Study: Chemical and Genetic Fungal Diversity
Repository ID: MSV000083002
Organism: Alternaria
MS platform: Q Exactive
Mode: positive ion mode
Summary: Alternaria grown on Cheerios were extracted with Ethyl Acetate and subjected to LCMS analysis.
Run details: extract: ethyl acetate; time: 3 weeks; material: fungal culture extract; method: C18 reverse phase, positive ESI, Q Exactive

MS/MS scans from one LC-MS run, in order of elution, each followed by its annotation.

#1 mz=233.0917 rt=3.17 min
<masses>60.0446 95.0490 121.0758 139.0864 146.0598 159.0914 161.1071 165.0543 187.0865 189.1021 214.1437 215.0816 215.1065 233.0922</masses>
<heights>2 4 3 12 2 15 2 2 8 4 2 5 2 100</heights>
<annotation>"C2H6NO+" "C6H7O+" "C7H9N2+" "" "C9H8NO+ loss of C3H5NO2" "C10H11N2+ loss of C2H2O3" "C10H13N2+ loss of C2O3" "C9H9O3+ loss of C3H4N2" "C11H11N2O+ loss of CH2O2" "C11H13N2O+ loss of CO2" "" "C12H11N2O2+ loss of H2O" "" "precursor"</annotation>
Annotation: Ion C12H13N2O3+, likely [M+H]+ of C12H12N2O3; structure open. (p = 0.85)

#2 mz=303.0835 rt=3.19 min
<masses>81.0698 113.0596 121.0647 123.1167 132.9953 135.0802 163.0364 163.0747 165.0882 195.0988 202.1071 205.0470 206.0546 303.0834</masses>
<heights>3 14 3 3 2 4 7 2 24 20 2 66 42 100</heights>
<annotation>"" "C6H9O2+" "C8H9O+" "" "" "C9H11O+" "C7H8NaO3+" "" "" "" "" "C9H10NaO4+ loss of C5H6O2" "C9H11NaO4+•" "precursor"</annotation>
Annotation: Ion C14H16NaO6+, likely [M+Na]+ of C14H16O6; structure open. (p = 0.96)

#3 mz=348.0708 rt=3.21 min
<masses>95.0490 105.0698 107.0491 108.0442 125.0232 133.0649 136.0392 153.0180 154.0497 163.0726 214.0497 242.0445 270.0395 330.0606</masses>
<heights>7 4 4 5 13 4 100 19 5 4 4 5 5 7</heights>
<annotation>"C6H7O+" "" "" "C6H6NO+" "C6H5O3+" "" "C7H6NO2+" "C7H5O4+" "C7H8NO3+" "" "" "C13H8NO4+" "C14H8NO5+ loss of C2H6O3" "C16H12NO7+ loss of H2O"</annotation>
Annotation: Ion formula C16H14NO8+; adduct and structure open. (p = 0.98)

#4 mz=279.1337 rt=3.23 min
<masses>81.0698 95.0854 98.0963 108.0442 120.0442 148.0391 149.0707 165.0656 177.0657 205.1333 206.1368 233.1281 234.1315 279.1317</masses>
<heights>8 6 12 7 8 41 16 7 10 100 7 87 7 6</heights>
<annotation>"C6H9+" "C7H11+" "C6H12N+" "C6H6NO+" "C7H6NO+" "C8H6NO2+" "C8H9N2O+" "C8H9N2O2+" "C9H9N2O2+" "C12H17N2O+ loss of C2H2O3" "" "C13H17N2O2+ loss of CH2O2" "" "precursor"</annotation>
Annotation: Best ion formula, uncertain: C14H19N2O4+. (p = 0.69)

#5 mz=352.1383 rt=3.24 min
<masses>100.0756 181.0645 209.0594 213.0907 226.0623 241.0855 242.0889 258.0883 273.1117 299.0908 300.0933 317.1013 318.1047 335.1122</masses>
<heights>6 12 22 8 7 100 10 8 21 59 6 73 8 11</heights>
<annotation>"" "C13H9O+" "C14H9O2+" "C14H13O2+" "" "C15H13O3+" "" "" "C16H17O4+ loss of CH5NO3" "C17H15O5+ loss of 2 H2O + NH3" "" "C17H17O6+ loss of H2O + NH3" "" "C17H19O7+ loss of NH3"</annotation>
Annotation: Ion formula C17H22NO7+; adduct and structure open. (p = 0.97)

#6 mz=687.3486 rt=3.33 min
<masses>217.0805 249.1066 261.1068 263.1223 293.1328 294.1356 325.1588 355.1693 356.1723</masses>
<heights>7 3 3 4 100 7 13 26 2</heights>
<annotation>"C7H10N6NaO+" "" "" "C9H16N6NaO2+" "" "" "" "" ""</annotation>
Annotation: Ion C24H48N12NaO10+, likely [2M+Na]+ of C12H24N6O5; structure open. Another ion of the same compound would help confirm this. (p = 0.91)

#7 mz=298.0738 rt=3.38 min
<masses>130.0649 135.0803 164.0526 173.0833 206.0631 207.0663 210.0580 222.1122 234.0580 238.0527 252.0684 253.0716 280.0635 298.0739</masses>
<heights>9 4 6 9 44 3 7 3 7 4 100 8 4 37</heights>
<annotation>"C9H8N+" "C9H11O+" "C9H10NS+" "" "C11H12NOS+ loss of C2H4O4" "" "C10H12NO2S+ loss of C3H4O3" "" "C12H12NO2S+ loss of CH2O2 + H2O" "" "C12H14NO3S+ loss of CH2O2" "" "" "precursor"</annotation>
Annotation: Ion C13H16NO5S+, likely [M+H]+ of C13H15NO5S; structure open. (p = 0.91)

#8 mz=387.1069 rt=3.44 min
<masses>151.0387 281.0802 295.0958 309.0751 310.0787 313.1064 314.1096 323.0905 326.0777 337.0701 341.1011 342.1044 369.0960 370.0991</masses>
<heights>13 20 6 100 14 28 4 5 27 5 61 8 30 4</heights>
<annotation>"C8H7O3+" "C17H13O4+" "C18H15O4+ loss of C2H4O4" "C18H13O5+ loss of C2H6O3" "" "C18H17O5+ loss of C2H2O3" "" "C19H15O5+ loss of CH2O2 + H2O" "C18H14O6+•" "C19H13O6+ loss of CH6O2" "C19H17O6+ loss of CH2O2" "" "C20H17O7+ loss of H2O" ""</annotation>
Annotation: Ion C20H19O8+, likely [M+H]+ of C20H18O8; structure open. (p = 0.98)

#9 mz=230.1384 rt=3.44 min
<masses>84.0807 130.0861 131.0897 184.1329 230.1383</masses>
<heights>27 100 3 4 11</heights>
<annotation>"C5H10N+" "C6H12NO2+" "" "" "precursor"</annotation>
Annotation: Ion C11H20NO4+, likely [M+H]+ of C11H19NO4; structure open. (p = 0.99)

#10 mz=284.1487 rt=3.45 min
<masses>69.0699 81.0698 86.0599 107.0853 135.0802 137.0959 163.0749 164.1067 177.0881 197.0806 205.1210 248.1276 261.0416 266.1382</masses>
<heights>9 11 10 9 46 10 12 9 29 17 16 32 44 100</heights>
<annotation>"C5H9+" "C6H9+" "C4H8NO+" "C8H11+" "C9H11O+" "C9H13O+" "C10H11O2+" "C10H14NO+" "" "C10H13O4+ loss of C4H9NO" "" "C14H18NO3+ loss of 2 H2O" "" "C14H20NO4+ loss of H2O"</annotation>
Annotation: Ion formula C14H22NO5+; adduct and structure open. (p = 0.99)

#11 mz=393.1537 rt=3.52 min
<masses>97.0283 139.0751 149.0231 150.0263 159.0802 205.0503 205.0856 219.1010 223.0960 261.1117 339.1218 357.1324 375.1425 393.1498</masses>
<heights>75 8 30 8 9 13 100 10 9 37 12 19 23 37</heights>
<annotation>"C5H5O2+" "C8H11O2+" "C8H5O3+" "" "C11H11O+" "" "C12H13O3+" "C13H15O3+" "C12H15O4+" "C15H17O4+" "C20H19O5+ loss of 3 H2O" "C20H21O6+ loss of 2 H2O" "C20H23O7+ loss of H2O" "precursor"</annotation>
Annotation: Ion C20H25O8+, likely [M+H]+ of C20H24O8; structure open. (p = 0.95)

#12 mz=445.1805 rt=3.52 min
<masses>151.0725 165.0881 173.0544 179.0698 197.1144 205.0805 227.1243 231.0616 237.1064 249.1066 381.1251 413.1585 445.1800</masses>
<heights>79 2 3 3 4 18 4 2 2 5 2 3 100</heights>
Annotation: Unknown.

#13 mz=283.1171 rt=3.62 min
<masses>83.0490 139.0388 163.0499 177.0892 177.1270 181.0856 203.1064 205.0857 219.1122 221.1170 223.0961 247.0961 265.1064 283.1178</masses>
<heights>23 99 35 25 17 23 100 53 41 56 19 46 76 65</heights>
<annotation>"C5H7O+" "C7H7O3+" "" "" "C12H17O+" "C10H13O3+" "C13H15O2+ loss of CH4O4" "C12H13O3+ loss of C2H6O3" "" "C13H17O3+ loss of CH2O3" "C12H15O4+ loss of C2H4O2" "C14H15O4+ loss of 2 H2O" "C14H17O5+ loss of H2O" "precursor"</annotation>
Annotation: Ion C14H19O6+, likely [M+H]+ of C14H18O6; structure open. (p = 0.99)

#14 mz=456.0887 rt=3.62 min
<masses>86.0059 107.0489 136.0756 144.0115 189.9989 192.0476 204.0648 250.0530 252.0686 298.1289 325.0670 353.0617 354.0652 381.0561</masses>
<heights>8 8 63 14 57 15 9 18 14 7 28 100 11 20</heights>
<annotation>"C3H4NS+" "C7H7O+" "C8H10NO+" "C5H6NO2S+" "" "C10H10NOS+" "C11H10NO3+" "C12H12NO3S+" "C12H14NO3S+" "C14H20NO6+" "C14H17N2O3S2+" "C15H17N2O4S2+" "" "C16H17N2O5S2+ loss of C2H5NO2"</annotation>
Annotation: Ion C18H22N3O7S2+, likely [M+H]+ of C18H21N3O7S2; structure open. (p = 0.94)

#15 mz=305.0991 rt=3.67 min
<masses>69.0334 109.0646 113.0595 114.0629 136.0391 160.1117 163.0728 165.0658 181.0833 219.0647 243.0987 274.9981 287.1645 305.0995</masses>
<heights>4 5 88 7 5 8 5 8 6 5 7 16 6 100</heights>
<annotation>"C4H5O+" "C7H9O+" "C6H9O2+" "" "" "" "C8H12NaO2+" "" "C8H14NaO3+" "C12H11O4+ loss of C2H7NaO2" "C13H16NaO3+ loss of CH2O3" "" "" "precursor"</annotation>
Annotation: Ion C14H18NaO6+, likely [M+Na]+ of C14H18O6; structure open. (p = 0.94)

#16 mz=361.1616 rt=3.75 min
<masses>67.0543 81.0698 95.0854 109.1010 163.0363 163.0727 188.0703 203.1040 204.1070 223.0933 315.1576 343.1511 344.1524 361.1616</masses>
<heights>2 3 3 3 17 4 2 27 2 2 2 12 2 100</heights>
<annotation>"C5H7+" "C6H9+" "C7H11+" "C8H13+" "C7H8NaO3+" "C8H12NaO2+" "" "C11H16NaO2+" "" "C10H16NaO4+" "" "C18H24NaO5+ loss of H2O" "" "precursor"</annotation>
Annotation: Ion C18H26NaO6+, likely [M+Na]+ of C18H26O6; structure open. (p = 0.93)

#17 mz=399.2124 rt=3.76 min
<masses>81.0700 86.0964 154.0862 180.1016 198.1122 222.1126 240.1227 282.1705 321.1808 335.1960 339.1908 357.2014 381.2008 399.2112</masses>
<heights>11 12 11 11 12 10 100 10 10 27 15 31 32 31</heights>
<annotation>"C6H9+" "C5H12N+" "C8H12NO2+" "C10H14NO2+" "C10H16NO3+" "C12H16NO3+" "C12H18NO4+" "C15H24NO4+" "C17H25N2O4+ loss of C2H6O3" "C18H27N2O4+ loss of CH2O2 + H2O" "C17H27N2O5+ loss of C2H4O2" "C17H29N2O6+ loss of C2H2O" "C19H29N2O6+ loss of H2O" "precursor"</annotation>
Annotation: Ion C19H31N2O7+, likely [M+H]+ of C19H30N2O7; structure open. (p = 0.85)

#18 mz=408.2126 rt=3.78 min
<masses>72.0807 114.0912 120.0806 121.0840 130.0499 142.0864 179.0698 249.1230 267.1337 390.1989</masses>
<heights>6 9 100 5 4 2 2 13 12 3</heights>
<annotation>"C4H10N+" "C6H12NO+" "C8H10N+" "" "C5H8NO3+" "" "" "C13H17N2O3+" "C13H19N2O4+" ""</annotation>
Annotation: Ion C20H30N3O6+, likely [M+H]+ of C20H29N3O6; structure open. Class: Polypeptides. (p = 0.99).
Candidates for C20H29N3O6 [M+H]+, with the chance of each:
  CC(=O)NC(C(=O)NC(Cc1ccccc1)C(=O)NC(C(=O)O)C(C)O)C(C)C (in silico): 15%
  not listed: 85%

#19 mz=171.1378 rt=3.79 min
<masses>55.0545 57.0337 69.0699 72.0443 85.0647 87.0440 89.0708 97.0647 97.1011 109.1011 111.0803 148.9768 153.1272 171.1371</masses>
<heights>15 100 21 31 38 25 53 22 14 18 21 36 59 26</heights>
<annotation>"C4H7+" "C3H5O+" "C5H9+" "" "C5H9O+ loss of C5H10O" "C4H7O2+ loss of C6H12" "" "C6H9O+ loss of C4H10O" "C7H13+ loss of C3H6O2" "C8H13+ loss of C2H6O2" "C7H11O+ loss of C3H8O" "" "C10H17O+ loss of H2O" "precursor"</annotation>
Annotation: Ion C10H19O2+, likely [M+H]+ of C10H18O2; structure open. (p = 0.98)

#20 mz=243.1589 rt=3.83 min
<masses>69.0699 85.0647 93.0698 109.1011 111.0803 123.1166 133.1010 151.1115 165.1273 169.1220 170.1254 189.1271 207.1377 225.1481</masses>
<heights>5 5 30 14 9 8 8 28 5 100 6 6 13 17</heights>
<annotation>"C5H9+" "C5H9O+" "C7H9+" "C8H13+" "C7H11O+" "C9H15+" "C10H13+" "C10H15O+ loss of C3H8O3" "C11H17O+ loss of C2H6O3" "C10H17O2+ loss of C3H6O2" "" "C13H17O+ loss of 3 H2O" "C13H19O2+ loss of 2 H2O" "C13H21O3+ loss of H2O"</annotation>
Annotation: Ion C13H23O4+, likely [M+H]+ of C13H22O4; structure open. (p = 0.97)

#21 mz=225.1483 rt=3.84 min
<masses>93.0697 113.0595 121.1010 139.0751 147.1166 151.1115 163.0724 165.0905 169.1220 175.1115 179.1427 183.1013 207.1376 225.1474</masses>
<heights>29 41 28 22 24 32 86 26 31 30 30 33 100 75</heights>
<annotation>"C7H9+" "C6H9O2+" "C9H13+" "C8H11O2+ loss of C5H10O" "C11H15+ loss of C2H6O3" "C10H15O+ loss of C3H6O2" "" "C10H13O2+ loss of C3H8O" "C10H17O2+ loss of C3H4O" "C12H15O+ loss of CH6O2" "C12H19O+ loss of CH2O2" "C10H15O3+ loss of C3H6" "C13H19O2+ loss of H2O" "precursor"</annotation>
Annotation: Ion formula C13H21O3+; adduct and structure open. (p = 1.00) May be an in-source fragment of 20.

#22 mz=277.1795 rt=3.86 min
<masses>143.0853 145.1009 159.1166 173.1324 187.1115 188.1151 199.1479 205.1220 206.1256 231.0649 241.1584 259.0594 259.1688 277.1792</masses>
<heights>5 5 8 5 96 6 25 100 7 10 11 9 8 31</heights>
<annotation>"C11H11+" "C11H13+" "C12H15+" "C13H17+" "C13H15O+ loss of C4H10O2" "" "C15H19+ loss of C2H6O3" "C13H17O2+ loss of C4H8O" "" "" "C17H21O+ loss of 2 H2O" "" "C17H23O2+ loss of H2O" "precursor"</annotation>
Annotation: Ion formula C17H25O3+; adduct and structure open. (p = 1.00).
Candidates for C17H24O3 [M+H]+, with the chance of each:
  CC(=O)C(C)C(O)C(C)c1ccc(C)cc1C=CCO: 7%
  Panowamycin A, CC(=O)C(C)C1OC(CCO)c2cc(C)ccc2C1C: 6%
  not listed: 87%

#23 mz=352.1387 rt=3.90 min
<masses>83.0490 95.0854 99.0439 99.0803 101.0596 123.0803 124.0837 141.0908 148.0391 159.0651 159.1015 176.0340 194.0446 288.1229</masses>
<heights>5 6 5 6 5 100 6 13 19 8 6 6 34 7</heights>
<annotation>"C5H7O+" "C7H11+" "C5H7O2+" "C6H11O+" "C5H9O2+" "C8H11O+" "" "C8H13O2+" "C8H6NO2+" "C7H11O4+" "C8H15O3+" "C9H6NO3+" "C9H8NO4+" "C16H18NO4+ loss of CH2O2 + H2O"</annotation>
Annotation: Ion C17H22NO7+, likely [M+H]+ of C17H21NO7; structure open. (p = 0.97)

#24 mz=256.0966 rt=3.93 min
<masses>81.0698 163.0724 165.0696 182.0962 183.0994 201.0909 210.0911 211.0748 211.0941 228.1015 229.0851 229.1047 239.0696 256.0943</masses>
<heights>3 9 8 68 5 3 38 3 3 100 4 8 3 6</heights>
<annotation>"" "" "C13H9+ loss of C2H5NO3" "C13H12N+ loss of C2H2O3" "" "" "C14H12NO+ loss of CH2O2" "" "" "C14H14NO2+ loss of CO" "C14H13O3+ loss of HCN" "" "" "precursor"</annotation>
Annotation: Ion formula C15H14NO3+; adduct and structure open. (p = 0.99)

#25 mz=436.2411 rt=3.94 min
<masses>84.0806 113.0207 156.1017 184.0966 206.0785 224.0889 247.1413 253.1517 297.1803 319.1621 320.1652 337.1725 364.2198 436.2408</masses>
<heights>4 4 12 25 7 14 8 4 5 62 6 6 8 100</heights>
<annotation>"C5H10N+" "C3H6NaO3+" "C8H14NO2+" "C9H14NO3+" "C9H13NNaO3+" "C9H15NNaO4+" "C12H20N2NaO2+" "C11H22N2NaO3+" "C15H25N2O4+" "C15H24N2NaO4+" "" "C15H26N2NaO5+ loss of C5H9NO" "C17H31N3NaO4+ loss of C3H4O2" "precursor"</annotation>
Annotation: Ion C20H35N3NaO6+, likely [M+Na]+ of C20H35N3O6; structure open. (p = 0.97)

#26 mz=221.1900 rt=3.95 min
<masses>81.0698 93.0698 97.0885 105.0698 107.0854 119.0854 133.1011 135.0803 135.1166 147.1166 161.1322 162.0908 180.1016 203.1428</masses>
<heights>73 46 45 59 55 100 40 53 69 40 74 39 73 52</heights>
<annotation>"C6H9+" "C7H9+" "" "C8H9+" "C8H11+" "C9H11+" "C10H13+ loss of C5H12O" "C9H11O+ loss of C6H14" "C10H15+ loss of C5H10O" "C11H15+ loss of C4H10O" "C12H17+ loss of C3H8O" "" "" ""</annotation>
Annotation: Ion formula C15H25O+; adduct and structure open. (p = 1.00).
Candidates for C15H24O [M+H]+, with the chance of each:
  8,9-Epoxycedrane, CC1CCC2C(C)(C)C3CC12CC1OC13C: 7%
  beta-SANTALOL, C=C1C2CCC(C2)C1(C)CCC=C(C)CO: 4%
  not listed: 89%

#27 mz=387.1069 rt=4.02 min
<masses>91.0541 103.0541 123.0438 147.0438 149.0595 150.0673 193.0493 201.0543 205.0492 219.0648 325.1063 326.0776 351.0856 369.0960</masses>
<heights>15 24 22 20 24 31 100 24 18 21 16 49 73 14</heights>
<annotation>"C7H7+" "C8H7+" "C7H7O2+" "C9H7O2+" "C9H9O2+" "C9H10O2+•" "C10H9O4+" "C12H9O3+" "C11H9O4+" "C12H11O4+" "C19H17O5+ loss of CH2O3" "C18H14O6+•" "C20H15O6+ loss of 2 H2O" "C20H17O7+ loss of H2O"</annotation>
Annotation: Ion C20H19O8+, likely [M+H]+ of C20H18O8; structure open. (p = 0.96).
Candidates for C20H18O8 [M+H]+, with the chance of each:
  DCA-CC, COc1cc(C2Oc3c(OC)cc(C=CC(=O)O)cc3C2C(=O)O)ccc1O: 9%
  COc1cc(C=CC(=O)O)ccc1Oc1cc(C=CC(=O)O)cc(OC)c1O: 4%
  not listed: 87%

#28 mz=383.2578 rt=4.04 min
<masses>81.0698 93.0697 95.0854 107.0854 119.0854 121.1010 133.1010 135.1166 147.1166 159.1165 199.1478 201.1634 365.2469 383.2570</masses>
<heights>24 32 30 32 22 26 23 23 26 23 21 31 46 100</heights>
<annotation>"C6H9+" "C7H9+" "C7H11+" "C8H11+" "C9H11+" "C9H13+" "C10H13+" "C10H15+" "C11H15+" "C12H15+" "C15H19+" "C15H21+" "C25H33O2+ loss of H2O" "precursor"</annotation>
Annotation: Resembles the [M+H]+ spectrum of 9-acetyl-17-hydroxy-10,14-dimethyl-20-oxahexacyclo[11.9.0.0<2,10>.0<4,9>.0<14, 19>.0<19,21>]docosane (CC(=O)C12CCCCC1CC1C3CC4OC45CC(O)CCC5(C)C3CCC12C, m/z 387.2894); the precursor differs by -H4. Formula C25H34O3, [M+H]+. Reads as four fewer hydrogens (two more double bonds or rings). The scaffold is a hypothesis.

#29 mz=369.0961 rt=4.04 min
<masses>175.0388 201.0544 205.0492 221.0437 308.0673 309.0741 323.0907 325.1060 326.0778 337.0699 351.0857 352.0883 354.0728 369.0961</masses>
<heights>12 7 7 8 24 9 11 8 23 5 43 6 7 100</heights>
<annotation>"C10H7O3+" "C12H9O3+" "C11H9O4+" "C11H9O5+" "C18H12O5+•" "" "C19H15O5+ loss of CH2O2" "C19H17O5+ loss of CO2" "C18H14O6+•" "C19H13O6+ loss of CH4O" "C20H15O6+ loss of H2O" "" "C19H14O7+•" "precursor"</annotation>
Annotation: Ion formula C20H17O7+; adduct and structure open. (p = 1.00)

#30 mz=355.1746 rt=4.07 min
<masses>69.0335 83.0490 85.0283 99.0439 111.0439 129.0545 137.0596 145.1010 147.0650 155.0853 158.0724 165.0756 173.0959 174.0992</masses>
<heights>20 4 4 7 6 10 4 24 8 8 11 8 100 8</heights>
<annotation>"C4H5O+" "C5H7O+" "" "C5H7O2+" "C6H7O2+" "C6H9O3+" "C8H9O2+" "C11H13+" "C6H11O4+" "C12H11+" "C11H10O+•" "C6H13O5+" "C12H13O+" ""</annotation>
Annotation: Ion C18H27O7+, likely [M+H]+ of C18H26O7; structure open. (p = 0.93)

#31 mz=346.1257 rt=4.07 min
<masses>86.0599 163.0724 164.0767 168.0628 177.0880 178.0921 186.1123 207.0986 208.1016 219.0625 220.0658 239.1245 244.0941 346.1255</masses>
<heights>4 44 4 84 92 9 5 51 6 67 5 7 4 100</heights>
<annotation>"C4H8NO+" "C8H12NaO2+" "" "C6H11NNaO3+" "C9H14NaO2+" "" "C9H16NO3+" "C10H16NaO3+" "" "C10H12NaO4+" "" "" "C12H15NNaO3+" "precursor"</annotation>
Annotation: Ion C16H21NNaO6+, likely [M+Na]+ of C16H21NO6; structure open. (p = 0.93)

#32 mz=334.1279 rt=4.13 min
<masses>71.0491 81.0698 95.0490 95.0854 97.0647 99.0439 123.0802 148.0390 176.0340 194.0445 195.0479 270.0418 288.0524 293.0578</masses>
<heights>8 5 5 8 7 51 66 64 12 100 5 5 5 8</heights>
<annotation>"C4H7O+" "C6H9+" "C6H7O+" "C7H11+" "C6H9O+" "C5H7O2+" "C8H11O+" "C8H6NO2+" "C9H6NO3+" "C9H8NO4+" "" "" "" ""</annotation>
Annotation: Ion formula C17H20NO6+; adduct and structure open. (p = 0.96)

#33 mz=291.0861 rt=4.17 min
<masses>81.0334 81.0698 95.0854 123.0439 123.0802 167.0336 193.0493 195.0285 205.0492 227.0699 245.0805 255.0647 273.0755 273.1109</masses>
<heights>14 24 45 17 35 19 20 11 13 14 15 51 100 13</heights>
<annotation>"C5H5O+" "C6H9+" "C7H11+" "C7H7O2+" "C8H11O+" "C8H7O4+" "C10H9O4+ loss of C5H6O2" "C9H7O5+ loss of C6H8O" "C11H9O4+ loss of C4H6O2" "C14H11O3+ loss of CH2O2 + H2O" "C14H13O4+ loss of CH2O2" "C15H11O4+ loss of 2 H2O" "C15H13O5+ loss of H2O" ""</annotation>
Annotation: Ion C15H15O6+, likely [M+H]+ of C15H14O6; structure open. (p = 0.85)
